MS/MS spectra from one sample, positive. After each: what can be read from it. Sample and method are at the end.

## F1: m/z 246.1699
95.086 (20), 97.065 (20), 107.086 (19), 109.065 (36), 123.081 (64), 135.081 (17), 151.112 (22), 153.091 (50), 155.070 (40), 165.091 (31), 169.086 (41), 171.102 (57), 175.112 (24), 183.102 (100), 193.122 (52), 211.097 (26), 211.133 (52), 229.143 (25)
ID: Main product ions: 183.102 C10H15O3+, 171.102 C9H15O3+. Composition C12H24NO4+; not identified further. (p = 1.00). Elutes at 238 s.

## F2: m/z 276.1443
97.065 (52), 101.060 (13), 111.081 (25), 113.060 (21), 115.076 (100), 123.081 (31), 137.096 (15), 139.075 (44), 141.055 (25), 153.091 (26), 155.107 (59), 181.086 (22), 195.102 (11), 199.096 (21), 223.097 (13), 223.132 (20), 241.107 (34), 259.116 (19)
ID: Fragment formulas: 241.107 C12H17O5+, 155.107 C9H15O2+, 153.091 C9H13O2+, 139.075 C8H11O2+, 115.076 C6H11O2+, 97.065 C6H9O+. Composition C12H22NO6+; not identified further. (p = 0.97). Elutes at 238 s.

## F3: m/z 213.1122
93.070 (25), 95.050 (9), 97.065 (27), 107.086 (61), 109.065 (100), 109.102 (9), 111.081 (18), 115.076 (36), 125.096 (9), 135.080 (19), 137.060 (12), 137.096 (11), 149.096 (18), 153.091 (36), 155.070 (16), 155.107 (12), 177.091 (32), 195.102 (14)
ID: Main product ions: 153.091 C9H13O2+, 109.065 C7H9O+, 107.086 C8H11+. Composition C11H17O4+; not identified further. (p = 1.00). Elutes at 239 s.

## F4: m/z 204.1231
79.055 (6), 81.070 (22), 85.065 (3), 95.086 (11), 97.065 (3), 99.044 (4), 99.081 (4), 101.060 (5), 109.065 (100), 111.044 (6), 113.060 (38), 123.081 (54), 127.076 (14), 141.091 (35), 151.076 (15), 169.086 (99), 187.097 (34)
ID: C9H18NO4+; most likely C9H14O4 as [M+NH4]+. No structure assigned. Class: Lactones. (p = 0.95). Elutes at 240 s.
Structure candidates for C9H14O4 [M+NH4]+, most likely first: 3-(2,2-dimethyl-5-oxooxolan-3-yl)propanoic acid, CC1(C)OC(=O)CC1CCC(=O)O (6%); 3-hydroxy-5,5-dimethyl-3-(2-oxopropyl)oxolan-2-one, CC(=O)CC1(O)CC(C)(C)OC1=O (4%); none of these (90%)

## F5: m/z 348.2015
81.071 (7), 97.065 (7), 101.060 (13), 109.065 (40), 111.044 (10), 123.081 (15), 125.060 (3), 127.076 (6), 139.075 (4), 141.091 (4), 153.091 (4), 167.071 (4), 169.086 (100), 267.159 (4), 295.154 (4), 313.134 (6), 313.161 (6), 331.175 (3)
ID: Main product ions: 169.086 C9H13O3+, 109.065 C7H9O+. C16H30NO7+; most likely C16H26O7 as [M+NH4]+. No structure assigned. (p = 0.95). Elutes at 240 s.

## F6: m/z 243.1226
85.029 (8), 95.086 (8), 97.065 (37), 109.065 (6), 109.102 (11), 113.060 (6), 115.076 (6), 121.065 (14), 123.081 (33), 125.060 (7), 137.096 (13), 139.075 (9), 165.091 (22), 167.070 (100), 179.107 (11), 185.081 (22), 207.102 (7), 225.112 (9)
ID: Composition C12H19O5+; not identified further. (p = 0.99). Elutes at 241 s.

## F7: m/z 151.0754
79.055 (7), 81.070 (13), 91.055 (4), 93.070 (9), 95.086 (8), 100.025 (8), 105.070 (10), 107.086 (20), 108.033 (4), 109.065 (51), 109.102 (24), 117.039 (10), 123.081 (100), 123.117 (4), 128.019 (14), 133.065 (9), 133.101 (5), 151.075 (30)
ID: Main product ions: 109.065 C7H9O+, 107.086 C8H11+. Composition C9H11O2+; not identified further. (p = 1.00). Elutes at 241 s.

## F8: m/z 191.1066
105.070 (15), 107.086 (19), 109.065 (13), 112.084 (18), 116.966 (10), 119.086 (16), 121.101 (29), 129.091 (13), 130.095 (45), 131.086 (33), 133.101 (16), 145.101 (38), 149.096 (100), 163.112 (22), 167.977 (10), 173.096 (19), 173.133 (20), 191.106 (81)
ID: Peaks explained: 149.096 C10H13O+, 145.101 C11H13+. Composition C12H15O2+; not identified further. (p = 1.00). Elutes at 244 s.

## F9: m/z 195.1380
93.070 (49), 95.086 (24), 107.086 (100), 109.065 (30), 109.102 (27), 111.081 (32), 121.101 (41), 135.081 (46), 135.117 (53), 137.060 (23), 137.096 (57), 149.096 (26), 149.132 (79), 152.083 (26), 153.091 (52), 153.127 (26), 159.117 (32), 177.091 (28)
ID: Fragment formulas: 153.091 C9H13O2+, 149.132 C11H17+, 135.117 C10H15+, 135.081 C9H11O+, 107.086 C8H11+, 93.070 C7H9+. Composition C12H19O2+; not identified further. (p = 1.00). Elutes at 245 s.

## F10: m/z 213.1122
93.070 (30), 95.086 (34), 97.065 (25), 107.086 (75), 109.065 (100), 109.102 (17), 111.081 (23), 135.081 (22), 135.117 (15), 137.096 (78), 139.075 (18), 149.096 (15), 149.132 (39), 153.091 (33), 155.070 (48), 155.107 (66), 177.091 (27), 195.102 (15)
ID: Fragments: 109.065 C7H9O+, 107.086 C8H11+. Composition C11H17O4+; not identified further. (p = 0.97). Elutes at 246 s.

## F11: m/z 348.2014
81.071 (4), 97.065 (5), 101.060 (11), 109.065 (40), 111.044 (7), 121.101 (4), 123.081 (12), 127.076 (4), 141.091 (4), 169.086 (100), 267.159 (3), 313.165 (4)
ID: Assigned ions: 169.086 C9H13O3+, 109.065 C7H9O+, 101.060 C5H9O2+. C16H30NO7+; most likely C16H26O7 as [M+NH4]+. No structure assigned. (p = 0.96). Elutes at 246 s.

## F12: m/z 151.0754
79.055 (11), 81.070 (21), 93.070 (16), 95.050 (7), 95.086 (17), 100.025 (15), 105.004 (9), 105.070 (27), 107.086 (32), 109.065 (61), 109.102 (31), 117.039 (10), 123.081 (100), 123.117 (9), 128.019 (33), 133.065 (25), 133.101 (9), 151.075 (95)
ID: Peaks explained: 133.065 C9H9O+, 109.065 C7H9O+, 107.086 C8H11+, 105.070 C8H9+. Composition C9H11O2+; not identified further. (p = 0.99). Elutes at 247 s.

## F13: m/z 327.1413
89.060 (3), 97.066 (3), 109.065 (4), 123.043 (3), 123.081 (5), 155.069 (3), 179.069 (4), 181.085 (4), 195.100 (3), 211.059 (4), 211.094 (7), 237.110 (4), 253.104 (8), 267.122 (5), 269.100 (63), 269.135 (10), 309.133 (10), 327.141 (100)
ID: Peaks explained: 309.133 C14H22NaO6+, 269.100 C11H18NaO6+. C14H24NaO7+; most likely C14H24O7 as [M+Na]+. No structure assigned. (p = 0.93). Elutes at 248 s.

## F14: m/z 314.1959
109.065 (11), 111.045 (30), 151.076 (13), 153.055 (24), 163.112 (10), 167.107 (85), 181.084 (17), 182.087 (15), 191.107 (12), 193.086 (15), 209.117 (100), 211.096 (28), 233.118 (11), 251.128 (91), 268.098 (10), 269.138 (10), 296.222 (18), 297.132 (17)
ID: Assigned ions: 251.128 C14H19O4+, 209.117 C12H17O3+, 167.107 C10H15O2+. Composition C16H28NO5+; not identified further. (p = 0.94). Elutes at 250 s.

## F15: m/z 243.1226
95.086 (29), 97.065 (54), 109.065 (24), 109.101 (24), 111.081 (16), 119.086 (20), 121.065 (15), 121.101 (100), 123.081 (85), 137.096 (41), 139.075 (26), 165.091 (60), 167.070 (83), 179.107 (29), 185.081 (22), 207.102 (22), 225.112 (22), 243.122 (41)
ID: Assigned ions: 179.107 C11H15O2+, 167.070 C9H11O3+, 165.091 C10H13O2+, 139.075 C8H11O2+, 97.065 C6H9O+, 95.086 C7H11+. C12H19O5+; most likely C12H18O5 as [M+H]+. No structure assigned. (p = 0.74). Elutes at 250 s.

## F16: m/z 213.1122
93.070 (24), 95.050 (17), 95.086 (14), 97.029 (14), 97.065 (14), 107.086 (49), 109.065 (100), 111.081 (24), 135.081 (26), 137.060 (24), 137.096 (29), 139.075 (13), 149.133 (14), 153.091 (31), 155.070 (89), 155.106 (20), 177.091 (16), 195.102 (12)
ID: Assigned ions: 155.070 C8H11O3+, 153.091 C9H13O2+, 109.065 C7H9O+, 107.086 C8H11+. Composition C11H17O4+; not identified further. (p = 1.00). Elutes at 251 s.

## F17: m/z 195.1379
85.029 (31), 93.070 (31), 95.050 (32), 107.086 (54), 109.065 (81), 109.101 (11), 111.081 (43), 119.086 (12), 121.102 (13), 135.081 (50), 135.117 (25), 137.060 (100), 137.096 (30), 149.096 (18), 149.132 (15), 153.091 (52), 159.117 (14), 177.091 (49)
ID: Main product ions: 137.060 C8H9O2+, 109.065 C7H9O+. Composition C12H19O2+; not identified further. (p = 1.00). Elutes at 252 s.

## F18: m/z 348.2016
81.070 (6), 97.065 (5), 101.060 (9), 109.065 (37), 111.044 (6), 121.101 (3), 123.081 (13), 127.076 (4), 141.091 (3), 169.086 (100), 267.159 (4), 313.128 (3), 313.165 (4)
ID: Fragment formulas: 169.086 C9H13O3+, 109.065 C7H9O+, 101.060 C5H9O2+, 81.070 C6H9+. C16H30NO7+; most likely C16H26O7 as [M+NH4]+. No structure assigned. (p = 0.95). Elutes at 253 s.

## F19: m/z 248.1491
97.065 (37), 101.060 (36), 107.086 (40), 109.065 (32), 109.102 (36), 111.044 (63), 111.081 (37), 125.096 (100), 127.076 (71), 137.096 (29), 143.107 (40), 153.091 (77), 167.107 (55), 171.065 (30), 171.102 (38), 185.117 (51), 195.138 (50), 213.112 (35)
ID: Main product ions: 185.117 C10H17O3+, 167.107 C10H15O2+, 153.091 C9H13O2+, 127.076 C7H11O2+, 125.096 C8H13O+, 111.044 C6H7O2+. Composition C11H22NO5+; not identified further. (p = 1.00). Elutes at 256 s.

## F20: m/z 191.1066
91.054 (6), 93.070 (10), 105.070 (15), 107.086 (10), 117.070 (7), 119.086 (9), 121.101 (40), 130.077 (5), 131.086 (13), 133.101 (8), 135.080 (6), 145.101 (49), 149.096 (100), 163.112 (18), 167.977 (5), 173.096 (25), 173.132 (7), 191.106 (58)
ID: Composition C12H15O2+; not identified further. (p = 1.00). Elutes at 256 s.

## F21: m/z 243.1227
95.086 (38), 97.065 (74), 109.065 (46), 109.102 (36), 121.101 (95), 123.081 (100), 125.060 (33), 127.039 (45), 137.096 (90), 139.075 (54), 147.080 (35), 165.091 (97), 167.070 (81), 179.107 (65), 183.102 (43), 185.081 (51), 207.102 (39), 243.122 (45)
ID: Peaks explained: 167.070 C9H11O3+, 165.091 C10H13O2+, 97.065 C6H9O+. Composition C12H19O5+; not identified further. (p = 1.00). Elutes at 257 s.

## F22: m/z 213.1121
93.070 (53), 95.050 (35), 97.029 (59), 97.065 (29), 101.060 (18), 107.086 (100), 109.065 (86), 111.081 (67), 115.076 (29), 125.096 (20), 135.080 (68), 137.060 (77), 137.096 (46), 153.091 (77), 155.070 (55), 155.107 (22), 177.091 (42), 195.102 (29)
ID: Composition C11H17O4+; not identified further. (p = 1.00). Elutes at 258 s.

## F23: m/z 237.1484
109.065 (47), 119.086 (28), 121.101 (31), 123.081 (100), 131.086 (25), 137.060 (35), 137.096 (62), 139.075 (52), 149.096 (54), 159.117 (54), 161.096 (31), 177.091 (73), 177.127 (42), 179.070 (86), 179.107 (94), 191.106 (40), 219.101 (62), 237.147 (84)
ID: Peaks explained: 179.107 C11H15O2+, 179.070 C10H11O3+, 177.091 C11H13O2+, 159.117 C12H15+, 149.096 C10H13O+, 139.075 C8H11O2+. Composition C14H21O3+; not identified further. (p = 1.00). Elutes at 261 s.

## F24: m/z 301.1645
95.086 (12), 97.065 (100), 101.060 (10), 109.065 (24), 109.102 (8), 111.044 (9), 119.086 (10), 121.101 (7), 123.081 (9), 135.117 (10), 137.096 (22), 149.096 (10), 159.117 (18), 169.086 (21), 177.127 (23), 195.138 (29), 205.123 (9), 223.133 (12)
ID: Composition C15H25O6+; not identified further. (p = 1.00). Elutes at 261 s.

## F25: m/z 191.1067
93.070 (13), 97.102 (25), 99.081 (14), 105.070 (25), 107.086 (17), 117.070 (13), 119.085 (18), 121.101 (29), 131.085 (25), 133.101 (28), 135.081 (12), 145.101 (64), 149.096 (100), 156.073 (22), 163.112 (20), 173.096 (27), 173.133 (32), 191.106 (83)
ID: Main product ions: 149.096 C10H13O+, 145.101 C11H13+. Composition C12H15O2+; not identified further. (p = 1.00). Elutes at 263 s.

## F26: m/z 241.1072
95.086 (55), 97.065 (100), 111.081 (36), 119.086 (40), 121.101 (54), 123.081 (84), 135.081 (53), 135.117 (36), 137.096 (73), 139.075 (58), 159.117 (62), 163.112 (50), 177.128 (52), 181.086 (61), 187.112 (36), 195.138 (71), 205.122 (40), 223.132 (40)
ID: Fragments: 181.086 C10H13O3+, 139.075 C8H11O2+, 97.065 C6H9O+, 95.086 C7H11+. C12H17O5+; most likely C12H16O5 as [M+H]+. No structure assigned. (p = 0.79). Elutes at 263 s.

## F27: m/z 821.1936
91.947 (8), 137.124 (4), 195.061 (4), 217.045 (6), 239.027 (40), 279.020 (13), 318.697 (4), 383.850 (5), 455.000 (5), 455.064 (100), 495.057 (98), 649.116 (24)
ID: Not annotated. Elutes at 264 s.

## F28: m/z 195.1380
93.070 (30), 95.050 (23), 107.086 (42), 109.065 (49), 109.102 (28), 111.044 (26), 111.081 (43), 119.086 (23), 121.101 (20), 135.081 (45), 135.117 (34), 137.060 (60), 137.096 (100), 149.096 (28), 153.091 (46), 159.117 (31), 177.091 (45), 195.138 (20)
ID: Peaks explained: 153.091 C9H13O2+, 137.060 C8H9O2+, 135.081 C9H11O+, 111.081 C7H11O+, 109.065 C7H9O+, 107.086 C8H11+. Composition C12H19O2+; not identified further. (p = 1.00). Elutes at 264 s.

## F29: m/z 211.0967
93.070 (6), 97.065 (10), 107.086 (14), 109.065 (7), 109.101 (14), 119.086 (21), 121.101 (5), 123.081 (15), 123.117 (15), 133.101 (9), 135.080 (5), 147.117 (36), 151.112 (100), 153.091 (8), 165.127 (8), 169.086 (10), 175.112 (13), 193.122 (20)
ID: Fragment formulas: 123.117 C9H15+, 119.086 C9H11+, 107.086 C8H11+. Composition C11H15O4+; not identified further. (p = 0.99). Elutes at 265 s.

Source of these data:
Instrument: Q Exactive
Sample metadata: run type: blank; method: IODA acquisition, positive mode
Project: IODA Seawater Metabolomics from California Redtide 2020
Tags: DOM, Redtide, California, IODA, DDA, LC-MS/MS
